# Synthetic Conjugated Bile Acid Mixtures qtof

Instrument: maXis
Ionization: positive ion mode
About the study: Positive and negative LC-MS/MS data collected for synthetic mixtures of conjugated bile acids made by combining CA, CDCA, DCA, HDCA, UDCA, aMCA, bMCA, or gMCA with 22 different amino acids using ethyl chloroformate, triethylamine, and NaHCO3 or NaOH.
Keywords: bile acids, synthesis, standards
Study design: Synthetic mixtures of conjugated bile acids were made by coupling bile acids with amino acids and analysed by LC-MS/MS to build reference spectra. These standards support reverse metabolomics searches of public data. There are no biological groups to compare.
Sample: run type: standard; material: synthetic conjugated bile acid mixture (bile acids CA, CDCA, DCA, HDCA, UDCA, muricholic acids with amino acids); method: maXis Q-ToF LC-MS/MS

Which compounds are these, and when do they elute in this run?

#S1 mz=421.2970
- major [over 25%]: 81.0668; 95.0855 [C7H11+]; 131.0854 [C10H11+]; 133.1030 [C10H13+]; 135.1168 [C10H15+]; 145.1018 [C11H13+]; 147.1182 [C11H15+]; 157.1028 [C12H13+]; 159.1174 [C12H15+]; 173.1356 [C13H17+]; 175.1136 [C12H15O+]; 183.1194 [C14H15+]; 185.1343 [C14H17+]; 223.1505 [C17H19+ (C8H22O5 lost)]; 253.1993; 335.2386 [C24H31O+ (CH10O4 lost)]; 353.2482 [C24H33O2+ (CH8O3 lost)]; 367.2661 [C25H35O2+ (3 H2O lost)]; 368.2670; 385.2802 [C25H37O3+ (2 H2O lost)]
- minor [up to 25%]: 105.0701 [C8H9+]; 109.0994; 115.0755 [C6H11O2+]; 121.0997; 143.0854 [C11H11+]; 161.1324 [C12H17+]; 163.1152; 171.1159; 197.1324 [C15H17+]; 199.1510 [C15H19+]; 209.1350 [C16H17+]; 211.1512 [C16H19+]; 241.1586; 245.1559 [C16H21O2+ (C9H20O3 lost)]; 307.2426 [C23H31+ (C2H10O5 lost)]; 317.2296 [C24H29+ (CH12O5 lost)]
-> C25H41O5+; most likely C25H40O5 as [M+H]+. No structure assigned. Confidence 0.93. RT 338 s.
Possible structures for C25H40O5 [M+H]+ (probability): 9% COC(=O)CCC(C)C1CCC2C3C(=O)C(O)C4CC(O)CCC4(C)C3CCC12C (in silico) | 8% COC(=O)CCC(C)C1CCC2C3OC(=O)CC4CC(O)CCC4(C)C3CCC12C | 5% COC(=O)CCC(C)C1CCC2C3C(CCC12C)C1(C)CCC(O)CC1(O)C3C=O | 3% COC(=O)CCC(C)C1CCC2C3CCC4CC(O)CCC4(C)C3C(O)C(=O)C12C | 3% COC(=O)CCC(C)C1CCC2C3CC(=O)OC4CC(O)CCC4(C)C3CCC12C | 72% not listed

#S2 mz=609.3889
- major [over 25%]: 202.0886 [C12H12NO2+]; 219.1160
- minor [up to 25%]: 121.1029 [C9H13+]; 159.0941 [C10H11N2+]; 160.0768 [C10H10NO+]; 189.1287 [C13H17O+]; 191.1489; 203.0906; 204.0936; 214.1384; 220.1168; 239.1860; 337.2545; 355.2688 [C24H35O2+]; 513.3393; 514.3566 [C31H48NO5+ (C5H5NO lost)]; 555.3636 [C36H47N2O3+ (3 H2O lost)]; 573.3781 [C36H49N2O4+ (2 H2O lost)]; 606.3038
-> C36H53N2O6+; most likely C36H52N2O6 as [M+H]+. No structure assigned. Likely class: Steroids and steroid derivatives. Confidence 0.94. RT 341 s.
Possible structures for C36H52N2O6 [M+H]+ (probability): 17% COC(=O)C(Cc1c[nH]c2ccccc12)NC(=O)CCC(C)C1CCC2C3C(O)C(O)C4CC(O)CCC4(C)C3CCC12C (in silico) | 83% not listed

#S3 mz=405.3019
- major [over 25%]: 81.0679; 93.0672; 95.0842; 105.0686; 107.0870 [C8H11+]; 115.0738; 119.0849 [C9H11+]; 121.1004 [C9H13+]; 133.1041 [C10H13+]; 135.1174 [C10H15+]; 145.1022 [C11H13+]; 147.1173 [C11H15+]; 149.1327 [C11H17+]; 159.1199 [C12H15+]; 161.1337 [C12H17+]; 173.1329 [C13H17+]; 177.1284 [C12H17O+]; 185.1357 [C14H17+]; 199.1510 [C15H19+]; 213.1677 [C16H21+ (C9H20O4 lost)]; 241.1958 [C18H25+ (C7H16O4 lost)]; 337.2539 [C24H33O+ (CH8O3 lost)]; 369.2812 [C25H37O2+ (2 H2O lost)]
- minor [up to 25%]: 109.0995; 123.0806 [C8H11O+]; 131.0862 [C10H11+]; 157.1006 [C12H13+]; 163.1130 [C11H15O+]; 171.1180 [C13H15+]; 187.1502 [C14H19+]; 189.1326; 201.1690; 211.1519 [C16H19+ (C9H22O4 lost)]; 227.1835 [C17H23+ (C8H18O4 lost)]; 287.2057 [C19H27O2+ (C6H14O2 lost)]; 307.2478 [C23H31+ (C2H10O4 lost)]
-> The ion is C25H41O4+. Confidence 1.00. RT 341 s.

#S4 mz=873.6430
- major [over 25%]: 337.2560 [C24H33O+]; 383.2967 [C26H39O2+]; 384.3014; 401.3066 [C26H41O3+]
- minor [up to 25%]: 129.0928 [C7H13O2+]; 147.1190 [C11H15+]; 159.1199 [C12H15+]; 161.1344 [C12H17+]; 221.1555 [C14H21O2+]; 235.1737 [C15H23O2+]; 319.2478; 338.2571; 355.2659 [C24H35O2+]; 356.2696; 371.2989 [C25H39O2+]; 373.3082; 385.3009; 402.3102; 403.3123; 419.3224 [C26H43O4+]
-> The ion is C52H89O10+. Confidence 0.99. RT 367 s.
Possible structures for C26H44O5 [2M+H]+ (probability): 30% CCOC(=O)CCC(C)C1CCC2C3C(O)C(O)C4CC(O)CCC4(C)C3CCC12C | 70% not listed

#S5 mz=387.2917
- major [over 25%]: 81.0679; 91.0548 [C7H7+]; 93.0677; 95.0851 [C7H11+]; 105.0689 [C8H9+]; 107.0857 [C8H11+]; 109.1011 [C8H13+]; 119.0859 [C9H11+]; 131.0868 [C10H11+]; 133.1019 [C10H13+]; 135.1174 [C10H15+]; 145.1010 [C11H13+]; 147.1190 [C11H15+]; 149.1331 [C11H17+]; 159.1193 [C12H15+]; 161.1338 [C12H17+]; 171.1186 [C13H15+]; 173.1337 [C13H17+]; 175.1496 [C13H19+]; 177.1281 [C12H17O+]; 185.1365; 187.1496 [C14H19+]; 189.1310 [C13H17O+ (C12H22O2 lost)]; 199.1516 [C15H19+ (C10H20O3 lost)]; 213.1658 [C16H21+ (C9H18O3 lost)]; 337.2553 [C24H33O+ (CH6O2 lost)]; 369.2821 [C25H37O2+ (H2O lost)]
- minor [up to 25%]: 115.0752 [C6H11O2+]; 149.0978 [C10H13O+]; 157.1016 [C12H13+]; 162.1402; 175.1143 [C12H15O+]; 207.1415 [C13H19O2+ (C12H20O lost)]; 225.1678 [C17H21+ (C8H18O3 lost)]; 227.1474 [C16H19O+ (C9H20O2 lost)]; 227.1825 [C17H23+ (C8H16O3 lost)]
-> Ion formula probably C25H39O3+. Another ion of the same compound would help confirm this. Confidence 0.63. RT 337 s.

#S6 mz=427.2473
- major [over 25%]: 167.1071; 189.0178; 315.1212 [C16H20NaO5+ (C8H16 lost)]; 427.2480 [C24H36NaO5+ precursor]
- minor [up to 25%]: 83.0573; 95.0851; 97.0637; 107.0858; 109.0987; 111.0798; 127.0756; 127.1147; 135.0073; 160.9514; 168.1045; 171.0054; 177.0786 [C7H13O5+]; 184.1744; 184.8969; 188.9947; 190.0213; 192.1473; 201.1276; 207.0333; 226.9533; 249.2556; 293.1378; 301.1152; 301.1427; 302.1475; 309.1317; 316.1246; 317.1443; 319.1503 [C16H24NaO5+ (C8H12 lost)]; 367.2034; 371.1490
-> C24H36NaO5+; most likely C24H36O5 as [M+Na]+. No structure assigned. Confidence 0.92. RT 414 s.
Possible structures for C24H36O5 [M+Na]+ (probability): 8% CCCCC(CC)COC(=O)c1ccccc1C(=O)OCC(CC)CCC(C)=O (in silico) | 5% 2-O-octanoyl 1-O-octyl benzene-1,2-dicarboxylate, CCCCCCCCOC(=O)c1ccccc1C(=O)OC(=O)CCCCCCC | 87% not listed

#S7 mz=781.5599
- major [over 25%]: 355.2649 [C24H35O2+]; 373.2764 [C24H37O3+]
- minor [up to 25%]: 159.1183 [C12H15+]; 193.1255 [C12H17O2+]; 207.1383 [C13H19O2+]; 313.2169 [C21H29O2+]; 337.2535 [C24H33O+]; 356.2693; 374.2784
-> The ion is C48H77O8+. Confidence 1.00. RT 398 s.

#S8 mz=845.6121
- major [over 25%]: 369.2815 [C25H37O2+]; 370.2854; 387.2911 [C25H39O3+]
- minor [up to 25%]: 115.0757 [C6H11O2+]; 159.1184 [C12H15+]; 161.1341 [C12H17+]; 319.2436 [C24H31+]; 337.2546 [C24H33O+]; 338.2580; 355.2655 [C24H35O2+]; 356.2692; 357.2802 [C24H37O2+]; 371.2876; 388.2952; 389.2948; 405.3019 [C25H41O4+]
-> The ion is C50H85O10+. Confidence 0.99. RT 343 s.
Possible structures for C25H42O5 [2M+H]+ (probability): 30% Cholic Acid, Methyl Ester, COC(=O)CCC(C)C1CCC2C3C(O)CC4CC(O)CCC4(C)C3CC(O)C12C | 4% COC(=O)CCC(C)C1CC(O)C2C3C(O)CC4CC(O)CCC4(C)C3CCC12C | 3% COC(=O)CCC(C)C1CCC2C3CCC4(O)CC(O)CCC4(C)C3CC(O)C12C | 63% not listed
